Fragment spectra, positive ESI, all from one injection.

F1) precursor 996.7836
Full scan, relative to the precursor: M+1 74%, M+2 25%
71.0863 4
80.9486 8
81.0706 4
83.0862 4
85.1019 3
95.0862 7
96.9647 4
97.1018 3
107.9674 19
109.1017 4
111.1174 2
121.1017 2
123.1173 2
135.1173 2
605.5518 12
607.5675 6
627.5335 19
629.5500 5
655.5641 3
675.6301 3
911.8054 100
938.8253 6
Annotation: Not annotated. tR 24.0 min. Energy setting: 27.5.

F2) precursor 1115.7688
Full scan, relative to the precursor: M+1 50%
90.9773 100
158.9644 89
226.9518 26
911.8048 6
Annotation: Not annotated. tR 23.9 min. Energy setting: 27.5.

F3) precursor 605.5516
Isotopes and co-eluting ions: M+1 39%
55.0551 15 C4H7+
57.0708 80 C4H9+
67.0551 45 C5H7+
69.0707 57 C5H9+
71.0863 75 C5H11+
81.0706 75 C6H9+
83.0862 70 C6H11+
85.1018 51 C6H13+
93.0705 10 C7H9+
95.0861 100 C7H11+
97.1017 63 C7H13+
107.0860 10 C8H11+
109.1016 60 C8H13+
111.1173 28 C8H15+
121.1015 29
123.1172 28
135.1171 28
137.1327 11
149.1327 13
247.2423 8 C18H31+
265.2529 13 C18H33O+
605.5512 46 C39H73O4+ precursor
Annotation: Composition C39H73O4+; not identified further. Likely class: Glycerolipids. Confidence 1.00. tR 23.8 min. Energy setting: 27.5.

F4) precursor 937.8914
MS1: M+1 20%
67.0550 34 C5H7+
69.0707 39 C5H9+
71.0863 69 C5H11+
81.0706 74 C6H9+
82.0739 23
83.0862 65 C6H11+
85.1018 55 C6H13+
95.0861 100 C7H11+
96.0895 35
97.1017 65 C7H13+
109.1017 61 C8H13+
110.1050 25
111.1173 34 C8H15+
123.1172 29
606.5549 37
607.5583 66
608.5618 52
634.5861 35
635.5898 77
636.5954 84 C40H78NO4+
637.6049 60
638.6080 53
Annotation: Composition C58H117N2O6+; not identified further. This ion alone may not settle the call. Confidence 0.93. tR 24.8 min. Energy setting: 27.5.

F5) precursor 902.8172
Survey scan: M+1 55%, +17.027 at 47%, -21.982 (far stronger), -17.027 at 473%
67.0551 16 C5H7+
69.0707 16 C5H9+
71.0863 5 C5H11+
81.0706 25 C6H9+
83.0862 22 C6H11+
93.0705 5 C7H9+
95.0861 30 C7H11+
97.1017 18 C7H13+
107.0860 5 C8H11+
109.1017 19 C8H13+
111.1173 10 C8H15+
121.1016 18
123.1172 8
135.1171 18
137.1327 4
149.1328 9
247.2424 8 C18H31+
265.2530 23 C18H33O+
339.2898 6
601.5201 5 C37H70NaO4+
603.5359 100 C37H72NaO4+
605.5502 5 C37H74NaO4+
Annotation: Composition C55H109NNaO6+; not identified further. This ion alone may not settle the call. Confidence 0.95. tR 24.2 min. Energy setting: 27.5.

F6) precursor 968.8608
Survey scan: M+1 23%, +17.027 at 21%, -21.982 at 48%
67.0551 3 C5H7+
69.0707 4 C5H9+
71.0864 5 C5H11+
81.0706 8 C6H9+
83.0863 6 C6H11+
85.1019 5 C6H13+
95.0862 8 C7H11+
97.1018 6 C7H13+
109.1018 4 C8H13+
121.1016 3
601.5201 7
603.5368 3
605.5445 3
627.5247 4 C38H70NNaO4+•
662.6177 3
663.6213 5
664.6255 5
684.5963 3
685.6038 6
686.6056 6
900.8097 6
968.8629 100 C60H115NNaO6+ precursor
Annotation: Composition C60H115NNaO6+; not identified further. This ion alone may not settle the call. Confidence 0.91. tR 24.6 min. Energy setting: 27.5.

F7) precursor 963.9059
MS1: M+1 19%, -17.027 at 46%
67.0550 39 C5H7+
69.0707 49 C5H9+
71.0863 43 C5H11+
81.0706 80 C6H9+
83.0862 72 C6H11+
85.1018 34 C6H13+
95.0861 100 C7H11+
96.0895 33
97.1017 65 C7H13+
109.1017 62 C8H13+
111.1173 34 C8H15+
121.1016 34
123.1172 30
135.1171 32
605.5431 27
606.5498 27 C38H72NO4+
607.5581 24
634.5841 34
661.6068 26
662.6144 51
663.6208 77
664.6245 66
Annotation: Composition C60H119N2O6+; not identified further. This ion alone may not settle the call. Confidence 0.96. tR 24.5 min. Energy setting: 27.5.

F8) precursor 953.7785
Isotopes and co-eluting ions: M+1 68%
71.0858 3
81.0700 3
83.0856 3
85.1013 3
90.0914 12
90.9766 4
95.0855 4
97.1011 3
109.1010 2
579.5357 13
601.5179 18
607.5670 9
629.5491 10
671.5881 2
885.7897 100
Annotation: Unknown. tR 24.1 min. Energy setting: 27.5.

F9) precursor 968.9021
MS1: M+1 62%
67.0548 28 C5H7+
69.0707 21 C5H9+
71.0864 11 C5H11+
81.0706 44 C6H9+
83.0863 26 C6H11+
85.1019 8 C6H13+
93.0705 10 C7H9+
95.0862 52 C7H11+
97.1018 24 C7H13+
107.0860 10 C8H11+
109.1017 31 C8H13+
111.1173 13 C8H15+
121.1016 24
123.1172 17
135.1171 20
137.1327 9
149.1328 11
263.2375 8 C18H31O+
265.2531 20 C18H33O+
350.3787 10 C24H48N+
601.5202 100 C39H69O4+
603.5358 23 C39H71O4+
Annotation: Composition C63H118NO5+; not identified further. This ion alone may not settle the call. Confidence 0.97. tR 24.4 min. Energy setting: 27.5.

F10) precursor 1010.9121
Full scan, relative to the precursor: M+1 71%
71.0864 27 C5H11+
81.0707 44 C6H9+
83.0863 34 C6H11+
85.1019 26 C6H13+
91.0549 28 C7H7+
95.0862 57 C7H11+
97.1018 31 C7H13+
105.0705 22 C8H9+
109.1017 34 C8H13+
119.0860 26 C9H11+
121.1016 29
123.1173 19
133.1016 23 C10H13+
135.1172 23
203.1799 47 C15H23+
269.2271 28 C20H29+
287.2375 19 C20H31O+
339.2900 34 C21H39O3+
425.3997 31 C27H53O3+
625.5204 19 C41H69O4+
689.6457 100 C45H85O4+
925.8212 23
Annotation: triacylglycerol; TG 62:5; C65H116O6; [M+NH4]+. tR 24.3 min. Energy setting: 27.5.

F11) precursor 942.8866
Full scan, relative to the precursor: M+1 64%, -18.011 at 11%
67.0550 24 C5H7+
69.0707 30 C5H9+
71.0863 13 C5H11+
81.0706 41 C6H9+
83.0862 36 C6H11+
85.1019 10 C6H13+
93.0705 9 C7H9+
95.0861 47 C7H11+
97.1018 32 C7H13+
107.0860 10 C8H11+
109.1017 27 C8H13+
111.1173 18 C8H15+
121.1016 30
123.1172 13
135.1172 32
149.1328 14
237.2217 8 C16H29O+
247.2425 11 C18H31+
265.2531 29 C18H33O+
322.3472 10 C22H44N+
575.5046 72 C37H67O4+
603.5359 100 C39H71O4+
Annotation: Composition C61H116NO5+; not identified further. This ion alone may not settle the call. Confidence 0.96. tR 24.3 min. Energy setting: 27.5.

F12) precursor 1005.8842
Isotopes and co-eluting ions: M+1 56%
81.0706 7 C6H9+
83.0863 5 C6H11+
85.1019 1 C6H13+
95.0862 6 C7H11+
97.1018 4 C7H13+
109.1017 3 C8H13+
111.1174 3 C8H15+
121.1015 2
123.1174 2
135.1172 2
149.1331 2
265.2537 3 C18H33O+
363.3632 1 C25H47O+
603.5355 9
617.5532 1
625.5176 11 C39H70NaO4+
639.5345 2 C40H72NaO4+
667.5651 1 C42H76NaO4+
695.5980 2 C44H80NaO4+
701.6456 13
723.6274 18 C46H84NaO4+
1005.8840 100 C64H118NaO6+ precursor
Annotation: Ion formula probably C64H118NaO6+. tR 24.6 min. Energy setting: 27.5.

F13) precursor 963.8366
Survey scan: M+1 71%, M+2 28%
67.0546 3 C5H7+
69.0702 2 C5H9+
71.0858 2 C5H11+
74.0967 5
81.0701 5 C6H9+
83.0857 3 C6H11+
85.1013 2 C6H13+
95.0856 7 C7H11+
97.1012 3 C7H13+
107.0927 6
109.1011 4 C8H13+
111.1174 2 C8H15+
121.1016 2
123.1173 2
135.1172 2
601.5202 6
623.5021 12 C39H68NaO4+
659.5984 7
661.6140 7
681.5804 11 C43H78NaO4+
683.5962 8 C43H80NaO4+
963.8375 100 C61H112NaO6+ precursor
Annotation: C61H112NaO6+; most likely C61H112O6 as [M+Na]+. No structure assigned. Likely class: Glycerolipids. Confidence 0.94. tR 23.8 min. Energy setting: 27.5.

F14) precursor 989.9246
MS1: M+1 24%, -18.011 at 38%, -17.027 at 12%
69.0707 34 C5H9+
71.0864 35 C5H11+
81.0706 87 C6H9+
82.0740 25
83.0863 53 C6H11+
85.1019 26 C6H13+
95.0862 100 C7H11+
96.0895 31
97.1018 45 C7H13+
109.1017 58 C8H13+
111.1173 22 C8H15+
121.1016 29
123.1172 30
135.1172 23
602.5239 37
603.5272 56 C38H69NO4+•
604.5304 40
688.6324 26
689.6371 58 C44H83NO4+•
690.6426 67 C44H84NO4+
691.6520 56
692.6553 48
Annotation: Composition C62H121N2O6+; not identified further. This ion alone may not settle the call. Confidence 0.97. tR 24.6 min. Energy setting: 27.5.

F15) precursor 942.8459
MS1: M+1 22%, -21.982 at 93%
67.0551 7 C5H7+
69.0707 6 C5H9+
71.0863 6 C5H11+
81.0706 14 C6H9+
83.0863 8 C6H11+
85.1019 5 C6H13+
95.0862 15 C7H11+
97.1018 7 C7H13+
109.1017 10 C8H13+
111.1173 4 C8H15+
121.1016 5
123.1173 6
135.1171 5
265.2531 4 C18H33O+
601.5200 21 C37H70NaO4+
629.5427 4
635.5901 3
636.5970 4 C40H78NO4+
637.6057 4
657.5739 5
658.5780 5 C40H77NNaO4+
942.8474 100 C58H113NNaO6+ precursor
Annotation: Composition C58H113NNaO6+; not identified further. This ion alone may not settle the call. Confidence 0.94. tR 24.7 min. Energy setting: 27.5.

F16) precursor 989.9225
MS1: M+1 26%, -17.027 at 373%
69.0707 40 C5H9+
81.0706 64 C6H9+
82.0739 18
83.0862 62 C6H11+
84.0895 17
95.0861 75 C7H11+
96.0895 24
97.1017 57 C7H13+
98.1051 17
109.1017 49 C8H13+
111.1173 30 C8H15+
121.1016 34
123.1172 25
135.1171 34
265.2531 26 C18H33O+
266.2563 26
604.5392 42
605.5425 59 C38H71NO4+•
606.5456 33
688.6331 43
689.6365 100 C44H83NO4+•
690.6399 92
Annotation: Composition C62H121N2O6+; not identified further. This ion alone may not settle the call. Confidence 0.97. tR 24.1 min. Energy setting: 27.5.

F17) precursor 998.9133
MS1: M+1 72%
69.0707 40 C5H9+
81.0706 83 C6H9+
82.9456 19
83.0863 50 C6H11+
93.0705 15 C7H9+
95.0862 96 C7H11+
97.1018 49 C7H13+
107.0861 15 C8H11+
109.1017 56 C8H13+
111.1174 27 C8H15+
121.1017 37
123.1173 36
135.1172 36
137.1328 16
149.1328 18
263.2375 20 C18H31O+
265.2531 24 C18H33O+
363.3629 20 C25H47O+
601.5204 93 C39H69O4+
699.6299 100 C46H83O4+
701.6454 88 C46H85O4+
938.8245 17
Annotation: Lipid: TG 61:4 (C64H116O6, [M+NH4]+). Sum composition; the individual chains are not resolved. tR 23.7 min. Energy setting: 27.5.

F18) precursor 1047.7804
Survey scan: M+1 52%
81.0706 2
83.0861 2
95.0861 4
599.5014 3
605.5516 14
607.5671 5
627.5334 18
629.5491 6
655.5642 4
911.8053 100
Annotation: Not annotated. tR 23.8 min. Energy setting: 27.5.

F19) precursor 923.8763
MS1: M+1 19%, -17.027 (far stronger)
67.0551 36 C5H7+
69.0707 42 C5H9+
71.0864 84 C5H11+
81.0706 72 C6H9+
83.0863 69 C6H11+
85.1019 59 C6H13+
95.0862 100 C7H11+
96.0895 33
97.1018 64 C7H13+
98.1051 21
109.1017 62 C8H13+
111.1173 31 C8H15+
121.1016 23
123.1172 33
607.5588 38
608.5638 33 C38H74NO4+
620.5706 24
621.5751 53
622.5817 72 C39H76NO4+
623.5894 52
624.5924 41
649.6055 22
Annotation: Composition C57H115N2O6+; not identified further. This ion alone may not settle the call. Confidence 0.98. tR 24.3 min. Energy setting: 27.5.

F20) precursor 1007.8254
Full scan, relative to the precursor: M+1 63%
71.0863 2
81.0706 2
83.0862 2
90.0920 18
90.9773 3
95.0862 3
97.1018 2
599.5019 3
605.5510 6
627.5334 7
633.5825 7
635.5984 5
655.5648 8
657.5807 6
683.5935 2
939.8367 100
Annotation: Unknown. tR 24.8 min. Energy setting: 27.5.

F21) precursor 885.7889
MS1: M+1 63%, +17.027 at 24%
67.0547 2 C5H7+
69.0703 2 C5H9+
71.0859 10 C5H11+
81.0701 5 C6H9+
83.0858 5 C6H11+
85.1018 7 C6H13+
95.0861 9 C7H11+
97.1017 6 C7H13+
109.1017 6 C8H13+
111.1173 3 C8H15+
123.1172 4
125.1328 1
137.1328 2
239.2374 2 C16H31O+
267.2685 2
551.5044 1
573.4864 2 C35H66NaO4+
579.5358 29
601.5177 26 C37H70NaO4+
607.5670 13
629.5491 13 C39H74NaO4+
885.7898 100 C55H106NaO6+ precursor
Annotation: C55H106NaO6+; most likely C55H106O6 as [M+Na]+. No structure assigned. Likely class: Glycerolipids. Confidence 0.93. tR 24.2 min. Energy setting: 27.5.

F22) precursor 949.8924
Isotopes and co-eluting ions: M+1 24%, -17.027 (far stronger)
67.0551 41 C5H7+
69.0707 44 C5H9+
71.0863 42 C5H11+
81.0706 78 C6H9+
83.0862 66 C6H11+
85.1019 35 C6H13+
95.0862 100 C7H11+
96.0895 28
97.1018 60 C7H13+
109.1017 59 C8H13+
110.1051 19
111.1173 32 C8H15+
121.1017 29
123.1173 29
135.1172 31
605.5432 24
620.5701 30
633.5786 20 C36H77N2O6+
634.5842 26
648.6005 42
649.6057 70
650.6096 67 C41H80NO4+
Annotation: Composition C59H117N2O6+; not identified further. This ion alone may not settle the call. Confidence 0.98. tR 24.0 min. Energy setting: 27.5.

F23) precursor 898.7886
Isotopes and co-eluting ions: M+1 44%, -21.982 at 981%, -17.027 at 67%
67.0551 26 C5H7+
69.0707 18 C5H9+
71.0863 17 C5H11+
81.0706 43 C6H9+
83.0862 27 C6H11+
85.1019 13 C6H13+
93.0705 13 C7H9+
95.0861 47 C7H11+
97.1018 20 C7H13+
107.0861 10 C8H11+
109.1017 27 C8H13+
111.1173 12 C8H15+
121.1016 23
123.1173 15
135.1172 19
149.1328 11
265.2531 12 C18H33O+
577.5196 9
599.5044 31 C39H67O4+
601.5204 48 C39H69O4+
614.5219 9
898.7934 100 C57H104NO6+ precursor
Annotation: C57H104NO6+; most likely C57H100O6 as [M+NH4]+. No structure assigned. Likely class: Glycerolipids. Confidence 0.96. tR 23.7 min. Energy setting: 27.5.

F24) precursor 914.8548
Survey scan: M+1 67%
67.0551 39 C5H7+
69.0707 30 C5H9+
71.0863 39 C5H11+
81.0706 66 C6H9+
83.0862 43 C6H11+
85.1019 31 C6H13+
93.0705 14 C7H9+
95.0862 70 C7H11+
97.1018 34 C7H13+
109.1017 45 C8H13+
111.1174 17 C8H15+
121.1016 29
123.1173 28
135.1171 25
149.1328 15
265.2532 18 C18H33O+
601.5203 100 C39H69O4+
607.5587 20
608.5634 16 C38H74NO4+
629.5456 34
630.5457 20
631.5606 14
Annotation: Composition C59H112NO5+; not identified further. This ion alone may not settle the call. Confidence 0.97. tR 23.8 min. Energy setting: 27.5.

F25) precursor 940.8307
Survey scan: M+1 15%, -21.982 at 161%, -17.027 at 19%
67.0550 5 C5H7+
69.0707 5 C5H9+
71.0863 8 C5H11+
81.0706 8 C6H9+
83.0863 6 C6H11+
85.1019 7 C6H13+
95.0862 9 C7H11+
97.1018 5 C7H13+
109.1017 5 C8H13+
121.1017 4
135.1172 3
601.5203 6
627.5249 5 C38H70NNaO4+•
628.5312 4 C38H71NNaO4+
634.5841 3
635.5889 6
636.5936 4
656.5659 5
657.5715 7
658.5744 5
872.7768 5
940.8315 100 C58H111NNaO6+ precursor
Annotation: Composition C58H111NNaO6+; not identified further. This ion alone may not settle the call. Confidence 0.95. tR 23.7 min. Energy setting: 27.5.

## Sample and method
Source: Homo sapiens
Instrument: Thermo Q Exactive Orbitrap
Material: adipose tissue
Extract: hexane phase (neutral lipids)
Clinical group: healthy
Run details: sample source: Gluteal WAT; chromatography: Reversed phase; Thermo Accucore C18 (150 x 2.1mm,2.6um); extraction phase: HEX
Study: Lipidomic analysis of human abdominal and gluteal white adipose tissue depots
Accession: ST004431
